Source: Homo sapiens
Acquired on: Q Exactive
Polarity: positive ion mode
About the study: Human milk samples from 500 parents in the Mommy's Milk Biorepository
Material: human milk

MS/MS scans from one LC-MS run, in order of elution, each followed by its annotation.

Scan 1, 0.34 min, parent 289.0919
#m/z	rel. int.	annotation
85.0286	1.000	C4H5O2+
97.0285	0.662	C5H5O2+ (loss of C7H12O6)
127.0390	0.483	C6H7O3+ (loss of C6H10O5)
91.0390	0.350	C3H7O3+ (loss of C9H10O5)
61.0289	0.321	C2H5O2+
145.0497	0.294	C6H9O4+ (loss of C6H8O4)
69.0339	0.108	C4H5O+
73.0287	0.105	C3H5O2+
81.0337	0.099	C5H5O+
109.0285	0.092	C6H5O2+ (loss of C6H12O6)
99.0441	0.086	C5H7O2+ (loss of C7H10O6)
57.0340	0.058	C3H5O+
129.0546	0.054	C6H9O3+ (loss of C6H8O5)
71.0495	0.045	C4H7O+
Annotation: Ion formula C12H17O8+; adduct and structure open. (p = 1.00)

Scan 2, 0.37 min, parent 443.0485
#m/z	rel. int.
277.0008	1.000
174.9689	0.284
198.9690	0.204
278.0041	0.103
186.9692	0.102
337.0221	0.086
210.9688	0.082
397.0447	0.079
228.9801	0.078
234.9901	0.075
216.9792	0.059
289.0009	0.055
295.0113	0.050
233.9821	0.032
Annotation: Unknown.

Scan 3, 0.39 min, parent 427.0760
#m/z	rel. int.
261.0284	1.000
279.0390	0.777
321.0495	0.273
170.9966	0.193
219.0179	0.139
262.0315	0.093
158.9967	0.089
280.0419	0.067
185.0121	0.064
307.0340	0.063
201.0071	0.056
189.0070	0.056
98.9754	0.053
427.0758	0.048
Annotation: No annotation.

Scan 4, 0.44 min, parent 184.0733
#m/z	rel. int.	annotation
184.0734	1.000	C5H15NO4P+ (precursor)
86.0966	0.501	C5H12N+ (loss of H3PO4)
124.9999	0.342	C2H6O4P+ (loss of C3H9N)
60.0813	0.112	C3H10N+ protonated trimethylamine
113.9637	0.101
149.0711	0.038
87.0999	0.027
167.0816	0.026
131.9743	0.019
98.9841	0.019	H4O4P+ (loss of C5H11N)
141.9588	0.019
84.9598	0.019
72.9375	0.016
159.9693	0.016
Annotation: C5H14NO4P, seen as [M+H]+. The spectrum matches Phosphocholine, C[N+](C)(C)CCOP(=O)([O-])O (MSI level 2). Class: Organic nitrogen compounds > Organonitrogen compounds.

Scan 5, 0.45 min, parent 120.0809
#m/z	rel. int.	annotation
120.0809	1.000	C8H10N+ (precursor)
103.0543	0.192	C8H7+ (loss of NH3)
93.0699	0.082	C7H9+ (loss of HCN)
61.0401	0.030
91.0543	0.025	C7H7+ (loss of CH3N)
74.0604	0.024
104.0576	0.023
56.0500	0.014	C3H6N+ (loss of C5H4)
102.0550	0.009
95.0492	0.008
59.0496	0.007
79.0544	0.006
Annotation: Ion formula C8H10N+; adduct and structure open. (p = 1.00)

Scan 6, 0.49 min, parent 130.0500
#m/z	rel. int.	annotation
84.0446	1.000	C4H6NO+ (loss of CH2O2)
84.0809	0.203
130.0501	0.174	C5H8NO3+ (precursor)
103.0543	0.163
88.9527	0.151
97.0076	0.114
83.0493	0.100
112.0757	0.098
86.0965	0.097
67.0546	0.092
71.0495	0.085	C4H7O+ (loss of CHNO2)
57.0340	0.083	C3H5O+ (loss of C2H3NO2)
107.9506	0.083
87.0042	0.080
Annotation: Ion formula C5H8NO3+; adduct and structure open. (p = 1.00).
Structure candidates, most likely first: Pyroglutamic acid, O=C1CCC(C(=O)O)N1 as [M+H]+: 0.08; 4-hydroxy-2,3-dihydro-1H-pyrrole-2-carboxylic acid, O=C(O)C1CC(O)=CN1 as [M+H]+: 0.06; glutamic acid, NC(CCC(=O)O)C(=O)O as [M+H-H2O]+: 0.05; 3,4-dihydro-2H-1,4-oxazine-3-carboxylic acid, O=C(O)C1COC=CN1 as [M+H]+: 0.04; not listed: 0.77

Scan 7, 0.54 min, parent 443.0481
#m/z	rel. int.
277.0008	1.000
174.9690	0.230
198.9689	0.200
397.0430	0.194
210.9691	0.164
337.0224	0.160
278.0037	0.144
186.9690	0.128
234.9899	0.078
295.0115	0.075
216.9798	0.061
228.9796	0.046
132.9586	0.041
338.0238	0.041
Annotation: Not annotated.

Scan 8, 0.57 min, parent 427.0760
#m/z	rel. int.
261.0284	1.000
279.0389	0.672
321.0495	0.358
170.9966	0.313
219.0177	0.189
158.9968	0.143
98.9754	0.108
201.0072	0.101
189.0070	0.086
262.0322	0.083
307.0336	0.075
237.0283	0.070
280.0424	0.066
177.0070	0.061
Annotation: Unassigned.

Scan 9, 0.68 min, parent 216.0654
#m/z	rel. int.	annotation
81.0337	1.000	C5H5O+ (loss of C7H5NO2)
155.0703	0.345
80.0498	0.313	C5H6N+ (loss of C7H4O3)
173.0810	0.252
111.0440	0.203	C6H7O2+ (loss of C6H3NO)
175.0870	0.192
216.0657	0.187	C12H10NO3+ (precursor)
188.0706	0.163	C11H10NO2+ (loss of CO)
189.1021	0.116
199.0536	0.115
94.0651	0.092
176.0708	0.071
199.0869	0.070
172.0758	0.068	C11H10NO+ (loss of CO2)
Annotation: Ion formula C12H10NO3+; adduct and structure open. This ion alone may not settle the call. (p = 0.91)

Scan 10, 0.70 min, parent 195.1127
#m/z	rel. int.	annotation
195.1130	1.000	C10H15N2O2+ (precursor)
120.0444	0.710	C7H6NO+ (loss of C3H9NO)
70.0655	0.506	C4H8N+ (loss of C6H7NO2)
135.0441	0.276	C8H7O2+ (loss of C2H8N2)
121.0284	0.154	C7H5O2+ (loss of C3H10N2)
98.0601	0.133	C5H8NO+ (loss of C5H7NO)
58.0657	0.121	C3H8N+ (loss of C7H7NO2)
178.0863	0.107	C10H12NO2+ (loss of NH3)
89.0597	0.101
73.0287	0.096	C3H5O2+ (loss of C7H10N2)
149.9617	0.080
107.0490	0.073	C7H7O+ (loss of C3H8N2O)
131.9512	0.071
150.0913	0.069	C9H12NO+ (loss of CH3NO)
Annotation: Ion formula C10H15N2O2+; adduct and structure open. (p = 0.95)

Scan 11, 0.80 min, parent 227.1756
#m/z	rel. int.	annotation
227.1756	1.000	C12H23N2O2+ (precursor)
209.1650	0.227	C12H21N2O+ (loss of H2O)
96.0809	0.176	C6H10N+ (loss of C6H13NO2)
114.0915	0.143	C6H12NO+ (loss of C6H11NO)
116.0707	0.114	C5H10NO2+ (loss of C7H13N)
86.0967	0.076	C5H12N+ (loss of C7H11NO2)
69.0702	0.043	C5H9+ (loss of C7H14N2O2)
90.9767	0.035
100.1121	0.032	C6H14N+ (loss of C6H9NO2)
79.0544	0.029	C6H7+ (loss of C6H16N2O2)
113.1074	0.027	C6H13N2+ (loss of C6H10O2)
210.1686	0.025
97.0650	0.017	C6H9O+ (loss of C6H14N2O)
115.0948	0.016
Annotation: Ion formula C12H23N2O2+; adduct and structure open. (p = 0.99)

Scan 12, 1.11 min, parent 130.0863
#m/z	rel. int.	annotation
130.0863	1.000	C6H12NO2+ (precursor)
84.0446	0.754	C4H6NO+ (loss of C2H6O)
84.0810	0.646	C5H10N+ (loss of CH2O2)
88.9527	0.598
97.0077	0.545
112.0760	0.419	C6H10NO+ (loss of H2O)
107.9505	0.386
83.0493	0.363	C5H7O+ (loss of CH5NO)
67.0546	0.283	C5H7+ (loss of CH5NO2)
71.0495	0.270	C4H7O+ (loss of C2H5NO)
89.9399	0.264
125.9611	0.238
71.9296	0.224
113.0598	0.216	C6H9O2+ (loss of NH3)
Annotation: Ion formula C6H12NO2+; adduct and structure open. (p = 1.00).
Structure candidates, most likely first: Afegostat, OCC1CNCC(O)C1O as [M+H-H2O]+: 0.26; Nipecotic acid, O=C(O)C1CCCNC1 as [M+H]+: 0.15; Fagomine, OCC1NCCC(O)C1O as [M+H-H2O]+: 0.04; not listed: 0.55

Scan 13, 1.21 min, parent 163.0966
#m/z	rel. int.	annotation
71.0495	1.000	C4H7O+ (loss of C3H8O3)
117.0547	0.392	C5H9O3+ (loss of C2H6O)
85.0286	0.364	C4H5O2+ (loss of C3H10O2)
69.0339	0.305	C4H5O+ (loss of C3H10O3)
89.0598	0.282	C4H9O2+ (loss of C3H6O2)
57.0340	0.268	C3H5O+ (loss of C4H10O3)
61.0289	0.266	C2H5O2+ (loss of C5H10O2)
145.0861	0.242	C7H13O3+ (loss of H2O)
99.0441	0.183	C5H7O2+ (loss of C2H8O2)
73.0287	0.175	C3H5O2+ (loss of C4H10O2)
91.0390	0.115	C3H7O3+ (loss of C4H8O)
75.0443	0.113	C3H7O2+ (loss of C4H8O2)
97.0286	0.102	C5H5O2+ (loss of C2H10O2)
136.0758	0.086
Annotation: Ion formula C7H15O4+; adduct and structure open. (p = 1.00)

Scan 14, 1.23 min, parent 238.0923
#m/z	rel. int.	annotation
87.0442	1.000	C4H7O2+ (loss of C4H9NO5)
73.0287	0.880	C3H5O2+ (loss of C5H11NO5)
105.0548	0.371	C4H9O3+ (loss of C4H7NO4)
55.0184	0.212	C3H3O+ (loss of C5H13NO6)
192.1018	0.140
220.0974	0.131
221.0657	0.121	C8H13O7+ (loss of NH3)
207.0501	0.103	C7H11O7+ (loss of CH5N)
85.0286	0.083	C4H5O2+ (loss of C4H11NO5)
89.0598	0.076	C4H9O2+ (loss of C4H7NO5)
171.7976	0.067
71.0137	0.059	C3H3O2+ (loss of C5H13NO5)
68.0187	0.057
70.0410	0.057
Annotation: Likely formula C8H12O7 ([M+NH4]+, ion C8H16NO7+). (p = 0.98)

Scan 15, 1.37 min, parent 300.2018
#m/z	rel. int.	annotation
89.0598	1.000	C4H9O2+ (*CCOCCO)
133.0859	0.459	C6H13O3+ (*CCOCCOCCO)
283.1753	0.237	C12H27O7+ (loss of NH3)
177.1123	0.085
90.0631	0.045
284.1786	0.035
134.0894	0.035
Annotation: [M+NH4]+ of C12H26O7: Hexaethylene glycol, OCCOCCOCCOCCOCCOCCO. Likely class: Organooxygen compounds. (p = 0.94).
Structure candidates for C12H26O7 [M+NH4]+, most likely first: Hexaethylene glycol, OCCOCCOCCOCCOCCOCCO: 0.94; not listed: 0.06

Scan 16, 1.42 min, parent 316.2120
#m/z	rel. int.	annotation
102.0914	1.000	C5H12NO+
316.2121	0.449	C16H30NO5+ (precursor)
123.1169	0.203	C9H15+ (loss of C7H15NO5)
103.0948	0.058
81.0701	0.052	C6H9+
62.0605	0.050	C2H8NO+
115.0390	0.041	C5H7O3+
128.1070	0.038
Annotation: Likely formula C16H29NO5 ([M+H]+, ion C16H30NO5+). Likely class: Fatty Acyls. (p = 0.92).
Structure candidates for C16H29NO5 [M+H]+, most likely first: COC(=O)CCC(=O)OCCN1C(C)(C)CC(O)CC1(C)C: 0.11; CC1(C)CC(OC(=O)CCCC(=O)O)CC(C)(C)N1CCO (in silico): 0.03; COC(=O)CCC(=O)OC1CC(C)(C)N(CCO)C(C)(C)C1 (in silico): 0.03; not listed: 0.83

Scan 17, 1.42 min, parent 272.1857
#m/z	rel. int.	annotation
58.0656	1.000	C3H8N+
272.1858	0.893	C14H26NO4+ (precursor)
123.1169	0.248	C9H15+ (loss of C5H11NO4)
140.1434	0.156	C9H18N+ (loss of C5H8O4)
192.9104	0.066
81.0700	0.065	C6H9+ (loss of C8H17NO4)
115.0391	0.063	C5H7O3+ (loss of C9H19NO)
74.0967	0.060	C4H12N+ (loss of C10H14O4)
84.0809	0.059	C5H10N+ (loss of C9H16O4)
262.8449	0.058
91.8926	0.058
84.9597	0.055
193.8984	0.053
122.9243	0.045
Annotation: Likely formula C14H25NO4 ([M+H]+, ion C14H26NO4+). Likely class: Fatty Acyls. (p = 0.95).
Structure candidates for C14H25NO4 [M+H]+, most likely first: COC(=O)CCC(=O)OC1CC(C)(C)NC(C)(C)C1: 0.25; CC1(C)CC(OC(=O)CCCC(=O)O)CC(C)(C)N1: 0.23; CC(CC(=O)OC1CC(C)(C)NC(C)(C)C1)C(=O)O: 0.04; not listed: 0.48

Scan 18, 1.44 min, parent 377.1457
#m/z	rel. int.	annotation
243.0878	1.000	C12H11N4O2+ (*n1c2nc(=O)[nH]c(=O)c-2nc2cc(C)c(C)cc21)
377.1458	0.701	C17H21N4O6+ (precursor)
244.0913	0.143
69.0338	0.115	C4H5O+
99.0441	0.104	C5H7O2+
172.0869	0.104	C10H10N3+
57.0340	0.077	C3H5O+
216.0771	0.059	C11H10N3O2+ (loss of C6H11NO4)
91.8920	0.045
81.0337	0.044	C5H5O+
71.0495	0.040	C4H7O+
359.1354	0.039	C17H19N4O5+ (loss of H2O)
75.0443	0.032	C3H7O2+
Annotation: Riboflavin, C17H20N4O6, [M+H]+, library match (level 2). SMILES Cc1cc2nc3c(=O)[nH]c(=O)nc-3n(CC(O)C(O)C(O)CO)c2cc1C. (Organoheterocyclic compounds / Pteridines and derivatives)

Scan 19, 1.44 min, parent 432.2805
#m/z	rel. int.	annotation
89.0598	1.000	C4H9O2+
133.0860	0.605	C6H13O3+
177.1122	0.139	C8H17O4+
415.2545	0.062	C18H39O10+ (loss of NH3)
87.0442	0.055	C4H7O2+
134.0891	0.043
90.0632	0.040
Annotation: [M+NH4]+ of C18H38O10: Nonaethylene glycol, OCCOCCOCCOCCOCCOCCOCCOCCOCCO, or an isomer much like it. Likely class: Organooxygen compounds. (p = 0.94).
Structure candidates for C18H38O10 [M+NH4]+, most likely first: Nonaethylene glycol, OCCOCCOCCOCCOCCOCCOCCOCCOCCO: 0.44; not listed: 0.56

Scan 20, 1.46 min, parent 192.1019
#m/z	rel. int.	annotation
192.1020	1.000	C11H14NO2+ (precursor)
59.0497	0.922	C3H7O+ (loss of C8H7NO)
135.0443	0.083	C8H7O2+ (loss of C3H7N)
57.0340	0.064	C3H5O+ (loss of C8H9NO)
96.0445	0.038	C5H6NO+ (loss of C6H8O)
108.0444	0.035
176.0712	0.033
98.0602	0.029
117.0911	0.029
58.0657	0.028
Annotation: Ion formula C11H14NO2+; adduct and structure open. (p = 0.97)

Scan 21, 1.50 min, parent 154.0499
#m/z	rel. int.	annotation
108.0444	1.000	C6H6NO+ (loss of CH2O2)
126.0550	0.761	C6H8NO2+ (loss of CO)
136.0758	0.236
125.0711	0.206
80.0497	0.189	C5H6N+ (loss of C2H2O3)
81.0337	0.148	C5H5O+ (loss of C2H3NO2)
108.0809	0.122
109.0478	0.112
58.0656	0.111
67.0546	0.105	C5H7+ (loss of C2HNO3)
109.0286	0.103	C6H5O2+ (loss of CH3NO)
109.1013	0.089
154.0500	0.078	C7H8NO3+ (precursor)
107.0604	0.066
Annotation: Likely formula C7H7NO3 ([M+H]+, ion C7H8NO3+). (p = 0.81)

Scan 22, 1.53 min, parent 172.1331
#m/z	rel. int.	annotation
100.1121	1.000
109.1013	0.897	C8H13+ (loss of CH5NO2)
84.9599	0.719
67.0546	0.501	C5H7+ (loss of C4H11NO2)
126.0551	0.389
148.9771	0.241
128.1434	0.240
138.0552	0.240
130.9666	0.221
111.0442	0.218
127.0391	0.211
149.9407	0.190
98.9843	0.182
71.0494	0.161	C4H7O+ (loss of C5H11NO)
Annotation: Ion formula C9H18NO2+; adduct and structure open. (p = 1.00)

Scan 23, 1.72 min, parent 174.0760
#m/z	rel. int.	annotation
57.0704	1.000	C4H9+ (loss of C3H3NO4)
80.0497	0.171	C5H6N+ (loss of C2H6O4)
128.9509	0.128
149.0236	0.124
149.0125	0.109
81.0337	0.106	C5H5O+ (loss of C2H7NO3)
148.0756	0.083
125.0025	0.070
146.9620	0.057
111.0442	0.055	C6H7O2+ (loss of CH5NO2)
158.0811	0.049
126.0547	0.048	C6H8NO2+ (loss of CH4O2)
123.0441	0.047
90.9477	0.046
Annotation: Likely formula C7H11NO4 ([M+H]+, ion C7H12NO4+). (p = 0.92)

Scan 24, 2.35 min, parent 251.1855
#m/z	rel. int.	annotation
59.0496	1.000	C3H7O+ (loss of C9H20O4)
117.0912	0.100	C6H13O2+ (loss of C6H14O3)
81.0338	0.097	C5H5O+ (loss of C7H22O4)
224.0919	0.078
163.1123	0.065	C11H15O+ (loss of CH12O4)
147.9661	0.064
230.9434	0.061
106.0903	0.058
66.9827	0.056
111.0442	0.056	C6H7O2+ (loss of C6H20O3)
85.9263	0.054
75.1056	0.054
57.0339	0.049	C3H5O+ (loss of C9H22O4)
Annotation: Likely formula C12H26O5 ([M+H]+, ion C12H27O5+). Likely class: Organooxygen compounds. (p = 0.93).
Structure candidates for C12H26O5 [M+H]+, most likely first: Tetrapropylene glycol, CC(O)COC(C)COC(C)COC(C)CO: 0.53; CC(O)COC(C)COCC(C)OCC(C)O: 0.06; 1-[2-[2-(2-hydroxypropoxy)propoxy]propoxy]propan-2-ol, CC(O)COCC(C)OCC(C)OCC(C)O: 0.05; CC(O)COCC(C)OC(C)COCC(C)O: 0.05; 3-[3-[3-(3-hydroxypropoxy)propoxy]propoxy]propan-1-ol, OCCCOCCCOCCCOCCCO: 0.05; not listed: 0.26

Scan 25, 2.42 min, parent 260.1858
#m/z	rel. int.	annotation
85.0285	1.000	C4H5O2+ (loss of C9H21NO2)
260.1859	0.354	C13H26NO4+ (precursor)
201.1120	0.151	C10H17O4+ (loss of C3H9N)
126.0551	0.111	C6H8NO2+ (loss of C7H18O2)
74.0968	0.092	C4H12N+ (loss of C9H14O4)
169.0867	0.075
109.0646	0.069	C7H9O+ (loss of C6H17NO3)
91.8917	0.065
99.0807	0.063	C6H11O+ (loss of C7H15NO3)
64.0779	0.061
154.0651	0.060
170.9168	0.059
181.1220	0.057	C11H17O2+ (loss of C2H9NO2)
50.9738	0.055
Annotation: Ion formula C13H26NO4+; adduct and structure open. (p = 1.00)

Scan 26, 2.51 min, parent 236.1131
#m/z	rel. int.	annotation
159.0653	1.000	C7H11O4+ (loss of C2H7NO2)
57.0340	0.112	C3H5O+ (loss of C6H13NO5)
111.0441	0.104	C6H7O2+ (loss of C3H11NO4)
86.0965	0.096	C5H12N+ (loss of C4H6O6)
90.9766	0.082
160.0684	0.077
194.0810	0.077
81.0337	0.067	C5H5O+ (loss of C4H13NO5)
91.0389	0.063	C3H7O3+ (loss of C6H11NO3)
208.0970	0.058
176.0709	0.057
126.1275	0.055
217.0967	0.055
220.0972	0.051
Annotation: Ion formula C9H18NO6+; adduct and structure open. (p = 0.96).
Structure candidates for C9H14O6 [M+NH4]+, most likely first: triacetin, CC(=O)OCC(COC(C)=O)OC(C)=O: 0.30; not listed: 0.70

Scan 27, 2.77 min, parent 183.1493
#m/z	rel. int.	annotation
72.0811	1.000	C4H10N+ (loss of C6H9NO)
98.9842	0.122
113.9637	0.116
57.0704	0.079	C4H9+ (loss of C6H10N2O)
156.1385	0.078	C9H18NO+ (loss of HCN)
127.0155	0.053
73.0844	0.045
Annotation: Likely formula C10H18N2O ([M+H]+, ion C10H19N2O+). (p = 0.96)

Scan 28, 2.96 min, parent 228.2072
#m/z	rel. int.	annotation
72.0811	1.000	C4H10N+ (loss of C8H16N2O)
183.1494	0.520	C10H19N2O+ (loss of C2H7N)
156.1385	0.481	C9H18NO+ (loss of C3H8N2)
184.1526	0.104
100.1120	0.078	C6H14N+ (loss of C6H12N2O)
97.0649	0.059	C6H9O+ (loss of C6H17N3)
57.0704	0.051	C4H9+ (loss of C8H17N3O)
210.0757	0.048
167.8490	0.047
113.0119	0.047
85.0284	0.047
58.0656	0.043	C3H8N+ (loss of C9H18N2O)
194.1366	0.043
109.1017	0.043	C8H13+ (loss of C4H13N3O)
Annotation: Ion formula C12H26N3O+; adduct and structure open. (p = 0.92)

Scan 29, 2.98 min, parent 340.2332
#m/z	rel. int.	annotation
131.0704	1.000	C6H11O3+
59.0497	0.927	C3H7O+
103.0754	0.179	C5H11O2+
323.2062	0.063	C15H31O7+ (loss of NH3)
132.0740	0.053
90.9768	0.049
117.0913	0.045	C6H13O2+
189.1121	0.031
60.0530	0.031
Annotation: Likely formula C15H30O7 ([M+NH4]+, ion C15H34NO7+). Likely class: Organooxygen compounds. (p = 1.00).
Structure candidates for C15H30O7 [M+NH4]+, most likely first: CC(O)COC(C)COC(C)COC(C)COC(C)C(=O)O (in silico): 0.17; not listed: 0.83

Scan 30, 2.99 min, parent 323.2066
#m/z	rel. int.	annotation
59.0497	1.000	C3H7O+
131.0703	0.589	C6H11O3+ (loss of C9H20O4)
103.0754	0.195	C5H11O2+
85.0285	0.183	C4H5O2+
91.0390	0.140	C3H7O3+
127.0390	0.136	C6H7O3+ (loss of C9H24O4)
61.0289	0.114	C2H5O2+
74.0968	0.077
145.0497	0.075	C6H9O4+ (loss of C9H22O3)
97.0283	0.065	C5H5O2+
211.1981	0.060
104.9829	0.058	C2HO5+
175.8095	0.057
59.9644	0.056
Annotation: Likely formula C15H30O7 ([M+H]+, ion C15H31O7+). Likely class: Organooxygen compounds. (p = 0.92).
Structure candidates for C15H30O7 [M+H]+, most likely first: CC(O)COC(C)COC(C)COC(C)COC(C)C(=O)O (in silico): 0.16; CC(O)COC(C)COC(C)COC(C)COCCC(=O)O: 0.03; not listed: 0.81

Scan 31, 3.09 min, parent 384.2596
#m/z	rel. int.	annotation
117.0547	1.000	C5H9O3+
59.0496	0.855	C3H7O+
117.0910	0.120	C6H13O2+
291.7058	0.060
140.8909	0.056
291.2454	0.051
373.8042	0.051
92.0686	0.050
74.0968	0.050
131.8390	0.044
Annotation: Likely formula C17H34O8 ([M+NH4]+, ion C17H38NO8+). (p = 0.95)

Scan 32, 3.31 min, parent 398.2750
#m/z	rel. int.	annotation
59.0496	1.000	C3H7O+
131.0703	0.875	C6H11O3+
91.8917	0.354
103.0754	0.186	C5H11O2+
381.2476	0.087	C18H37O8+ (loss of NH3)
60.0530	0.084
117.0910	0.078	C6H13O2+
193.1937	0.061
132.9870	0.059
178.0990	0.059
333.4011	0.057
319.1621	0.055
189.1127	0.055	C9H17O4+
132.0735	0.053
Annotation: Likely formula C18H36O8 ([M+NH4]+, ion C18H40NO8+). Likely class: Organooxygen compounds. (p = 0.96).
Structure candidates for C18H36O8 [M+NH4]+, most likely first: CC(O)COC(C)COC(C)COC(C)COC(C)COC(C)C(=O)O (in silico): 0.20; CC(O)COC(C)COC(C)COC(C)C(=O)OC(C)COC(C)CO: 0.03; not listed: 0.77

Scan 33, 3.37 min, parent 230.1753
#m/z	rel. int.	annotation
212.1645	1.000	C12H22NO2+ (loss of H2O)
195.1381	0.650	C12H19O2+ (loss of H2O + NH3)
149.1327	0.349	C11H17+ (loss of CH7NO3)
177.1277	0.277	C12H17O+ (loss of 2 H2O + NH3)
121.1012	0.232	C9H13+ (loss of C3H11NO3)
194.1539	0.228	C12H20NO+ (loss of 2 H2O)
213.1680	0.192
166.1591	0.183	C11H20N+ (loss of CH2O2 + H2O)
83.0857	0.120	C6H11+ (loss of C6H13NO3)
196.1413	0.098
69.0702	0.096	C5H9+ (loss of C7H15NO3)
137.0961	0.090	C9H13O+ (loss of C3H11NO2)
97.0649	0.089	C6H9O+ (loss of C6H15NO2)
81.0699	0.086	C6H9+ (loss of C6H15NO3)
Annotation: Ion formula C12H24NO3+; adduct and structure open. (p = 1.00)
